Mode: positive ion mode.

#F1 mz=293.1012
95.0842 3
197.0596 3 C13H9O2+ (C2H8O4 lost)
201.0905 8 C13H13O2+ (C2H4O4 lost)
211.0751 4 C14H11O2+ (CH6O4 lost)
213.0903 5 C14H13O2+ (CH4O4 lost)
229.0855 23 C14H13O3+ (CH2O2 + H2O lost)
231.1015 4 C14H15O3+ (CH2O3 lost)
239.0697 7 C15H11O3+ (3 H2O lost)
247.0961 3
257.0803 100 C15H13O4+ (2 H2O lost)
258.0838 8
275.0909 37 C15H15O5+ (H2O lost)
275.2016 3
293.1026 5 C15H17O6+ (precursor)
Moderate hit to Altenuene, COc1cc(O)c2c(c1)C1=CC(O)C(O)CC1(C)OC2=O; C15H16O6 as [M+H]+. The formula is firmer than the structure. Belongs to Organoheterocyclic compounds > Benzopyrans. Retention 8.5 min.

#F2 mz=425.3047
57.0701 18 C4H9+
69.0698 100 C5H9+
81.0697 8 C6H9+
83.0853 27 C6H11+
95.0854 9 C7H11+
107.0853 10 C8H11+
109.1010 8 C8H13+
121.1009 7 C9H13+
125.1322 11 C9H17+
135.1165 6 C10H15+
147.1165 8 C11H15+
161.0957 9 C11H13O+
182.1173 12
214.1069 29
231.2101 9 C17H27+
255.1737 13 C18H23O+
283.1687 9 C19H23O2+
379.2986 7 C27H39O+ (CH2O2 lost)
397.3091 8 C27H41O2+ (CO lost)
407.2933 11 C28H39O2+ (H2O lost)
408.2940 7
425.3036 27 C28H41O3+ (precursor)
Ion formula probably C28H41O3+. (p = 0.86). Retention 8.7 min.

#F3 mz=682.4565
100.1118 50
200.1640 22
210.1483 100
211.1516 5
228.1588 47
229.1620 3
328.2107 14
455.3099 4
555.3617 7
Not annotated. Retention 8.2 min.

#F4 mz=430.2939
161.1321 10 C12H17+
163.1478 6 C12H19+
170.1172 28 C9H16NO2+ from *c1c(O)c(C(C)CC)n(C)c1O
182.1172 27 C10H16NO2+
196.0962 8 C10H14NO3+ from *C(=O)c1c(O)c(C(C)CC)n(C)c1O
196.1329 6 C11H18NO2+
213.1631 5 C16H21+
214.1069 100 C10H16NO4+
215.1104 7
225.1634 6 C17H21+
243.1738 4 C17H23O+
261.1847 5 C17H25O2+ from *C(=O)C1C2C(C)CC(C)CC2C=CC1C1(C)OC1C
316.2260 7 C20H30NO2+
340.2261 11 C22H30NO2+ (C4H10O2 lost)
355.2131 4
358.2368 12 C22H32NO3+ from *C1C=CC2CC(C)CC(C)C2C1C(=O)c1c(O)c(C(C)CC)n(C)c1O
384.2890 5 C25H38NO2+ (CH2O2 lost)
388.2837 6 C24H38NO3+ (C2H2O lost)
394.2730 17 C26H36NO2+ (2 H2O lost)
412.2835 78 C26H38NO3+ (H2O lost)
413.2868 16
430.2939 11 C26H40NO4+ (precursor)
Level 2: C26H39NO4 | [M+H]+ | C1C(C)CC(C)C2C1C=CC(C1(C)OC1C)C2C(=O)c1c(O)c(C(C)CC)n(C)c1O. Retention 8.6 min.

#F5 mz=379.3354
57.0701 19 C4H9+
67.0542 5 C5H7+
69.0698 100 C5H9+
81.0697 11 C6H9+
83.0854 30 C6H11+
95.0854 11 C7H11+
107.0853 7 C8H11+
109.1010 7 C8H13+
121.1010 5 C9H13+
123.1165 6 C9H15+
125.1322 15 C9H17+
133.1010 7 C10H13+
145.1009 18 C11H13+
147.1166 7 C11H15+
159.1165 18 C12H15+
173.1321 5 C13H17+
199.1478 6 C15H19+
213.1632 6 C16H21+
253.1945 10 C19H25+
295.2412 5 C22H31+ (C6H12 lost)
309.2567 6 C23H33+ (C5H10 lost)
379.3349 26 C28H43+ (precursor)
Ion formula C28H43+; adduct and structure open. Likely class: Steroids and steroid derivatives. (p = 1.00). Retention 8.3 min.
Candidates, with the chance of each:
- Ergosterol, CC(C)C(C)C=CC(C)C1CCC2C3=CC=C4CC(O)CCC4(C)C3CCC21C as [M+H-H2O]+ (26%)
- CC(C)C(C)C=CC(C)C1CCC2C3C(O)C=C4CC(O)CCC4(C)C3CCC12C as [M+H-2H2O]+ (8%)
- CC1=C(C=CC2=CCCC3(C)C2CCC3C(C)C=CC(C)C(C)C)CC(O)CC1 as [M+H-H2O]+ (4%)
- ergosta-7,22-diene-3beta,6beta-diol, CC(C)C(C)C=CC(C)C1CCC2C3=CC(O)C4CC(O)CCC4(C)C3CCC21C as [M+H-2H2O]+ (3%)
- not listed (59%)

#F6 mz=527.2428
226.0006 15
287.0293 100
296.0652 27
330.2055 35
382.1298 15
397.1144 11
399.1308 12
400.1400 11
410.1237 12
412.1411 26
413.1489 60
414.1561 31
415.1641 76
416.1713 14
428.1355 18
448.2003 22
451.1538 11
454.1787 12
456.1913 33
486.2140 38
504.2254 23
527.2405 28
Unknown. Retention 8.4 min.

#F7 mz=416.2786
119.0854 6 C9H11+
156.1016 26 C8H14NO2+
161.1321 13 C12H17+
163.1477 11 C12H19+
168.1015 23 C9H14NO2+
182.0809 6 C9H12NO3+
182.1173 9 C10H16NO2+
200.0914 75 C9H14NO4+
213.1635 8 C16H21+
214.1070 13 C10H16NO4+
225.1633 6 C17H21+
261.1849 6 C17H25O2+
302.2105 9 C19H28NO2+
326.2106 13 C21H28NO2+ (C4H10O2 lost)
344.2211 14 C21H30NO3+ (C4H8O lost)
366.2416 8
370.2727 6 C24H36NO2+ (CH2O2 lost)
374.2680 7 C23H36NO3+ (C2H2O lost)
380.2576 19 C25H34NO2+ (2 H2O lost)
398.2679 100 C25H36NO3+ (H2O lost)
399.2713 19
416.2785 12 C25H38NO4+ (precursor)
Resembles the [M+H]+ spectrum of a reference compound (CCC(C)c1c(O)c(C(=O)C2C3C(C)CC(C)CC3C=CC2C2(C)OC2C)c(O)n1C, m/z 430.2952); the precursor differs by -CH2. That gives C25H37NO4 ([M+H]+). Most simply one CH2 fewer (demethylated form or lower homolog), position undetermined. The formula is firmer than the structure. Retention 8.6 min.

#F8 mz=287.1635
81.0698 7 C6H9+
91.0540 5 C7H7+
93.0697 7 C7H9+
105.0697 6 C8H9+
113.0595 46 C6H9O2+
133.1010 11 C10H13+
135.1164 5 C10H15+
139.0387 13 C7H7O3+
165.0543 100 C9H9O3+
166.0577 5
179.0700 4 C10H11O3+
191.0699 7 C11H11O3+ (C7H12 lost)
193.0855 5 C11H13O3+ (C7H10 lost)
204.1141 5
205.0856 10 C12H13O3+ (C6H10 lost)
209.1321 8 C16H17+ (C2H6O3 lost)
219.1009 6 C13H15O3+ (C5H8 lost)
231.1012 14 C14H15O3+ (C4H8 lost)
232.1087 17 C14H16O3+•
233.1166 6 C14H17O3+ (C4H6 lost)
255.1374 6 C17H19O2+ (CH4O lost)
287.1635 65 C18H23O3+ (precursor)
Ion formula C18H23O3+; adduct and structure open. (p = 0.99). Retention 8.6 min.

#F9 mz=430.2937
119.0853 4 C9H11+
161.1321 11 C12H17+
163.1477 6 C12H19+
170.1171 29 C9H16NO2+ from *c1c(O)c(C(C)CC)n(C)c1O
182.1172 26 C10H16NO2+
196.0961 8 C10H14NO3+ from *C(=O)c1c(O)c(C(C)CC)n(C)c1O
196.1328 6 C11H18NO2+
213.1631 5 C16H21+
214.1068 100 C10H16NO4+
225.1634 6 C17H21+
243.1735 4 C17H23O+
261.1846 4 C17H25O2+ from *C(=O)C1C2C(C)CC(C)CC2C=CC1C1(C)OC1C
316.2259 7 C20H30NO2+
340.2261 11 C22H30NO2+ (C4H10O2 lost)
355.2126 4
358.2368 13 C22H32NO3+ from *C1C=CC2CC(C)CC(C)C2C1C(=O)c1c(O)c(C(C)CC)n(C)c1O
384.2887 5 C25H38NO2+ (CH2O2 lost)
388.2836 6 C24H38NO3+ (C2H2O lost)
394.2728 18 C26H36NO2+ (2 H2O lost)
412.2833 82 C26H38NO3+ (H2O lost)
413.2864 8
430.2939 10 C26H40NO4+ (precursor)
Level 2: C26H39NO4 | [M+H]+ | C1=CC(C2(C)OC2C)C(C(=O)c2c(O)c(C(C)CC)n(C)c2O)C2C(C)CC(C)CC12. Retention 8.4 min.

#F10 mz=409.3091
57.0701 6 C4H9+
69.0699 16 C5H9+
71.0491 94 C4H7O+
81.0184 5
81.0697 7 C6H9+
83.0853 8 C6H11+
95.0854 8 C7H11+
100.1118 7
107.0853 4 C8H11+
123.1166 10 C9H15+
173.0956 8 C12H13O+
211.1477 19 C16H19+
214.1069 12
229.1582 7 C16H21O+
265.1581 4 C19H21O+
267.1737 12 C19H23O+
269.1895 22 C19H25O+
309.1817 7
349.2520 6 C25H33O+ (C3H8O lost)
391.2983 7 C28H39O+ (H2O lost)
392.2580 9
409.3091 100 C28H41O2+ (precursor)
Ion formula C28H41O2+; adduct and structure open. (p = 0.96). Retention 8.3 min.

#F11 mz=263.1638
67.0542 9 C5H7+
81.0697 21 C6H9+
93.0697 6 C7H9+
95.0490 14 C6H7O+
95.0853 16 C7H11+
97.0282 11 C5H5O2+
99.0439 9 C5H7O2+
105.0698 10 C8H9+
107.0853 7 C8H11+
109.1010 8 C8H13+
125.0595 8 C7H9O2+
133.1009 12 C10H13+
147.1165 25 C11H15+
149.1323 8 C11H17+
151.0751 26 C9H11O2+
175.1115 10 C12H15O+ (C4H8O2 lost)
181.0858 7 C10H13O3+ (C6H10 lost)
195.1013 7 C11H15O3+ (C5H8 lost)
203.1063 15 C13H15O2+ (C3H8O lost)
245.1531 22 C16H21O2+ (H2O lost)
245.2256 6
263.1631 100 C16H23O3+ (precursor)
Ion formula C16H23O3+; adduct and structure open. (p = 1.00). Retention 8.5 min.
Candidates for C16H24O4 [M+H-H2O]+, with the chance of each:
- CC1CCCC=CC2CC(O)CC2C(O)C=CC(=O)O1 (28%)
- not listed (72%)

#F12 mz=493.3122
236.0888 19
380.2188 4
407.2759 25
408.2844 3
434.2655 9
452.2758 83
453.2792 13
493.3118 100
No annotation. Retention 8.5 min.

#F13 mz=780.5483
57.0701 3
67.0543 4
81.0697 5 C6H9+
86.0962 33 C5H12N+
95.0853 6 C7H11+
124.9995 4
146.9814 59 C2H5NaO4P+
184.0730 100
575.5020 7
597.4841 19
598.4882 5
721.4755 13 C39H71NaO8P+ (C3H9N lost)
722.4803 4
780.5488 15 C42H80NNaO8P+ (precursor)
Ion formula C42H80NNaO8P+; adduct and structure open. Likely class: Glycerophospholipids. (p = 0.99). Retention 8.6 min.

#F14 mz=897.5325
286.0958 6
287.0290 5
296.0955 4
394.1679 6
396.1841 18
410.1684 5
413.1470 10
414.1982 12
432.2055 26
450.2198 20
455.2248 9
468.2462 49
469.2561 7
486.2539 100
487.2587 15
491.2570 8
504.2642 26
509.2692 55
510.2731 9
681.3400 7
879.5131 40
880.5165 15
Unassigned. Retention 8.3 min.

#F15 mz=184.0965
67.0542 2 C5H7+
81.0697 7 C6H9+
83.0490 2 C5H7O+
93.0697 2 C7H9+ (C2H5NO3 lost)
97.0646 3 C6H9O+ (C3H5NO2 lost)
111.0801 2 C7H11O+ (C2H3NO2 lost)
121.0646 3 C8H9O+ (CH5NO2 lost)
121.1009 7
123.1166 2
124.0755 2 C7H10NO+ (C2H4O2 lost)
125.0595 27 C7H9O2+ (C2H5NO lost)
139.0751 36 C8H11O2+ (CH3NO lost)
140.0787 2
141.0542 8 C7H9O3+ (C2H5N lost)
142.0493 6 C6H8NO3+ (C3H6 lost)
142.0860 4 C7H12NO2+ (C2H2O lost)
157.0856 5 C8H13O3+ (HCN lost)
165.0907 2
166.0857 10 C9H12NO2+ (H2O lost)
167.0699 22 C9H11O3+ (NH3 lost)
167.1062 4
184.0963 100 C9H14NO3+ (precursor)
Ion C9H14NO3+, likely [M+H]+ of C9H13NO3; structure open. (p = 0.90). Retention 8.5 min.
Candidates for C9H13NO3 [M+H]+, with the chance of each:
- 3-Aipta, CC(=O)C1=C(O)C(C(C)C)NC1=O (15%)
- not listed (85%)

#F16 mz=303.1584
67.0542 3 C5H7+
81.0697 3 C6H9+
93.0697 3 C7H9+
95.0490 2 C6H7O+
107.0853 3 C8H11+
109.1011 3 C8H13+
113.0595 32 C6H9O2+
133.1010 3 C10H13+
135.1166 3 C10H15+
153.0180 3 C7H5O4+
153.0543 2 C8H9O3+
155.0336 3 C7H7O4+
163.1114 9 C11H15O+
181.0492 19 C9H9O4+
198.1122 2
200.0914 3
225.1268 3 C16H17O+ (C2H6O3 lost)
234.0883 3
247.0960 2 C14H15O4+ (C4H8 lost)
248.1038 24 C14H16O4+•
249.1079 3
303.1582 100 C18H23O4+ (precursor)
Ion formula C18H23O4+; adduct and structure open. (p = 0.98). Retention 8.5 min.

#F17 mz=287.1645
81.0697 7 C6H9+
91.0540 5 C7H7+
93.0697 8 C7H9+
105.0698 6 C8H9+
109.1011 5 C8H13+
113.0595 32 C6H9O2+
133.1009 11 C10H13+
135.1166 7 C10H15+
139.0387 12 C7H7O3+
165.0543 100 C9H9O3+
166.0580 5
191.0699 7 C11H11O3+ (C7H12 lost)
193.0857 5 C11H13O3+ (C7H10 lost)
204.1142 5
205.0855 9 C12H13O3+ (C6H10 lost)
209.1322 6 C16H17+ (C2H6O3 lost)
219.1007 5 C13H15O3+ (C5H8 lost)
231.1013 13 C14H15O3+ (C4H8 lost)
232.1089 15 C14H16O3+•
233.1162 6 C14H17O3+ (C4H6 lost)
255.1372 6 C17H19O2+ (CH4O lost)
287.1631 61 C18H23O3+ (precursor)
Ion formula C18H23O3+; adduct and structure open. (p = 0.99). Retention 8.4 min.
Candidates, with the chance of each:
- COc1cc(C2C(C)C=CC3CC=CCC32)oc(=O)c1C as [M+H]+ (in silico) (7%)
- prosolanapyrone II, CC=CC=CCCCCC=Cc1cc(OC)c(CO)c(=O)o1 as [M+H-H2O]+ (5%)
- not listed (88%)

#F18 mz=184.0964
67.0542 2 C5H7+
72.0807 2 C4H10N+
81.0697 6 C6H9+
93.0697 3 C7H9+ (C2H5NO3 lost)
97.0646 4 C6H9O+ (C3H5NO2 lost)
111.0802 2 C7H11O+ (C2H3NO2 lost)
121.0646 3 C8H9O+ (CH5NO2 lost)
121.1009 7
123.0438 2 C7H7O2+ (C2H7NO lost)
123.1165 2
124.0755 2 C7H10NO+ (C2H4O2 lost)
125.0594 26 C7H9O2+ (C2H5NO lost)
139.0751 36 C8H11O2+ (CH3NO lost)
141.0543 8 C7H9O3+ (C2H5N lost)
142.0492 6 C6H8NO3+ (C3H6 lost)
142.0860 4 C7H12NO2+ (C2H2O lost)
157.0856 5 C8H13O3+ (HCN lost)
165.0905 2
166.0857 10 C9H12NO2+ (H2O lost)
167.0699 22 C9H11O3+ (NH3 lost)
167.1061 5
184.0963 100 C9H14NO3+ (precursor)
Ion C9H14NO3+, likely [M+H]+ of C9H13NO3; structure open. (p = 0.90). Retention 8.3 min.
Candidates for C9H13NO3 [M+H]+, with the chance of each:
- 3-Aipta, CC(=O)C1=C(O)C(C(C)C)NC1=O (15%)
- not listed (85%)

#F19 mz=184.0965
67.0543 2 C5H7+
72.0807 2 C4H10N+
81.0698 7 C6H9+
93.0697 3 C7H9+ (C2H5NO3 lost)
97.0647 4 C6H9O+ (C3H5NO2 lost)
111.0801 3 C7H11O+ (C2H3NO2 lost)
121.0647 4 C8H9O+ (CH5NO2 lost)
121.1010 7
123.0438 2 C7H7O2+ (C2H7NO lost)
123.1166 3
125.0595 27 C7H9O2+ (C2H5NO lost)
139.0751 37 C8H11O2+ (CH3NO lost)
141.0544 8 C7H9O3+ (C2H5N lost)
141.9829 2
142.0493 6 C6H8NO3+ (C3H6 lost)
142.0860 4 C7H12NO2+ (C2H2O lost)
149.0958 2
157.0856 6 C8H13O3+ (HCN lost)
166.0857 10 C9H12NO2+ (H2O lost)
167.0699 22 C9H11O3+ (NH3 lost)
167.1062 5
184.0964 100 C9H14NO3+ (precursor)
Ion C9H14NO3+, likely [M+H]+ of C9H13NO3; structure open. (p = 0.90). Retention 8.7 min.
Candidates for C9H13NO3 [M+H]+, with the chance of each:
- 3-Aipta, CC(=O)C1=C(O)C(C(C)C)NC1=O (15%)
- not listed (85%)

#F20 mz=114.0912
55.0545 1 C4H7+ (C2H5NO lost)
58.0289 2 C2H4NO+ (C4H8 lost)
67.0291 1
67.0543 1 C5H7+ (CH5NO lost)
68.0493 1 C4H6N+ (C2H6O lost)
69.0335 12 C4H5O+ (C2H7N lost)
69.0698 5 C5H9+ (CH3NO lost)
70.0368 1
70.0650 1 C4H8N+ (C2H4O lost)
72.0807 2 C4H10N+ (C2H2O lost)
79.0541 4 C6H7+ (H2O + NH3 lost)
83.0491 1 C5H7O+ (CH5N lost)
86.0598 1 C4H8NO+ (C2H4 lost)
86.0964 1 C5H12N+ (CO lost)
96.0806 4 C6H10N+ (H2O lost)
97.0283 1
97.0647 2 C6H9O+ (NH3 lost)
114.0911 100 C6H12NO+ (precursor)
Ion formula C6H12NO+; adduct and structure open. (p = 1.00). Retention 8.7 min.

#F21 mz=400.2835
95.0853 22 C7H11+
107.0853 13 C8H11+
109.1010 16 C8H13+
119.0853 24 C9H11+
147.1165 13 C11H15+
149.1322 18 C11H17+
156.1016 59 C8H14NO2+
168.1016 13 C9H14NO2+
182.1171 16 C10H16NO2+
187.1478 21 C14H19+
196.1329 13 C11H18NO2+
198.1121 36 C10H16NO3+
200.0913 65
201.1633 17 C15H21+
203.1789 41 C15H23+
219.2103 14 C16H27+
227.1789 12 C17H23+
312.1949 18 C20H26NO2+ (C5H12O lost)
330.2054 13 C20H28NO3+ (C5H10 lost)
382.2730 93 C25H36NO2+ (H2O lost)
383.2762 18
400.2834 100 C25H38NO3+ (precursor)
Ion C25H38NO3+, likely [M+H]+ of C25H37NO3; structure open. (p = 0.92). Retention 8.4 min.
Candidates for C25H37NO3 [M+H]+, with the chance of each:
- CC=C(C)C1C(C)=CC2CCCC(C)C2C1C(=O)C1=C(O)C(C(C)C)N(C)C1=O (42%)
- CC=C(C)C1C(C)=CC2CCCC(C)C2C1C(O)=C1C(=O)NC(C(C)CC)C1=O (in silico) (4%)
- not listed (54%)

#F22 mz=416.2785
105.0697 5 C8H9+
119.0854 6 C9H11+
145.1011 5 C11H13+
156.1016 25 C8H14NO2+
161.1321 13 C12H17+
163.1477 10 C12H19+
168.1015 22 C9H14NO2+
182.1172 10 C10H16NO2+
200.0914 75 C9H14NO4+
213.1633 8 C16H21+
214.1070 14 C10H16NO4+
225.1634 5 C17H21+
261.1845 6 C17H25O2+
302.2104 9 C19H28NO2+
326.2107 13 C21H28NO2+ (C4H10O2 lost)
344.2208 14 C21H30NO3+ (C4H8O lost)
370.2735 6 C24H36NO2+ (CH2O2 lost)
374.2678 7 C23H36NO3+ (C2H2O lost)
380.2574 19 C25H34NO2+ (2 H2O lost)
398.2678 100 C25H36NO3+ (H2O lost)
399.2711 17
416.2783 13 C25H38NO4+ (precursor)
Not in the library, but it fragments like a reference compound (CCC(C)c1c(O)c(C(=O)C2C3C(C)CC(C)CC3C=CC2C2(C)OC2C)c(O)n1C) offset by -14.0157 = -CH2. So [M+H]+ of C25H37NO4. Reads as one CH2 fewer (demethylated form or lower homolog). The formula is firmer than the structure. Retention 8.5 min.

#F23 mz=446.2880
105.0697 26 C8H9+
119.0854 19 C9H11+
124.0391 36 C6H6NO2+
138.0184 51 C6H4NO3+
138.0547 22 C7H8NO2+
154.0496 13 C7H8NO3+
156.0288 19 C6H6NO4+
161.1322 100 C12H17+
168.1016 33 C9H14NO2+
180.1016 13 C10H14NO2+
182.1172 13 C10H16NO2+
189.1272 20 C13H17O+
194.1173 13 C11H16NO2+
212.0914 41 C10H14NO4+
214.1069 37 C10H16NO4+
229.1585 16 C16H21O+
243.1738 15 C17H23O+
261.1845 39 C17H25O2+
392.2579 14 C26H34NO2+ (3 H2O lost)
410.2683 46 C26H36NO3+ (2 H2O lost)
428.2787 92 C26H38NO4+ (H2O lost)
429.2822 15
Ion formula C26H40NO5+; adduct and structure open. (p = 0.96). Retention 8.4 min.

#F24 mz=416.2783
119.0853 10 C9H11+
156.1016 30 C8H14NO2+
161.1323 14 C12H17+
168.1015 25 C9H14NO2+
170.1176 12 C9H16NO2+
171.1203 10
182.1173 29 C10H16NO2+
183.1207 35
184.1230 32
185.1251 13
200.0914 82 C9H14NO4+
214.1070 34 C10H16NO4+
215.1105 42
216.1124 53
217.1151 24
225.1643 10
326.2104 14 C21H28NO2+ (C4H10O2 lost)
344.2210 14 C21H30NO3+ (C4H8O lost)
380.2576 18 C25H34NO2+ (2 H2O lost)
397.2826 28
398.2679 100 C25H36NO3+ (H2O lost)
399.2711 12
Ion C25H38NO4+, likely [M+H]+ of C25H37NO4; structure open. (p = 0.99). Retention 8.3 min.
Candidates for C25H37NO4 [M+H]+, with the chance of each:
- CC1CC(C)C2C(C=CC(C3(C)OC3C)C2C(=O)C2=C(O)C(C(C)C)N(C)C2=O)C1 (35%)
- not listed (65%)

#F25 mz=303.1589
67.0542 3 C5H7+
81.0698 3 C6H9+
93.0696 4 C7H9+
95.0489 3 C6H7O+
107.0853 3 C8H11+
109.1010 6 C8H13+
113.0594 20 C6H9O2+
133.1010 4 C10H13+
135.1165 3 C10H15+
153.0180 3 C7H5O4+
153.0543 3 C8H9O3+
155.0335 3 C7H7O4+
163.1113 9 C11H15O+
181.0491 21 C9H9O4+
214.1069 11
234.0879 3 C13H14O4+•
245.1041 6
248.1037 27 C14H16O4+•
259.1690 3 C17H23O2+ (CO2 lost)
261.1484 3 C16H21O3+ (C2H2O lost)
261.1845 3
303.1576 100 C18H23O4+ (precursor)
Ion formula C18H23O4+; adduct and structure open. (p = 0.98). Retention 8.4 min.

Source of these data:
Sample origin: Alternaria
MS platform: Q Exactive
Study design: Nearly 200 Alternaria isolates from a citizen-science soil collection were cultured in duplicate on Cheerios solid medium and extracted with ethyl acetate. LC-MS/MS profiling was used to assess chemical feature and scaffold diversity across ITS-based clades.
Material: fungal culture extract
Method: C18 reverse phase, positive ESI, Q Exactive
Extract: ethyl acetate
Time: 3 weeks
Project: Chemical and Genetic Fungal Diversity
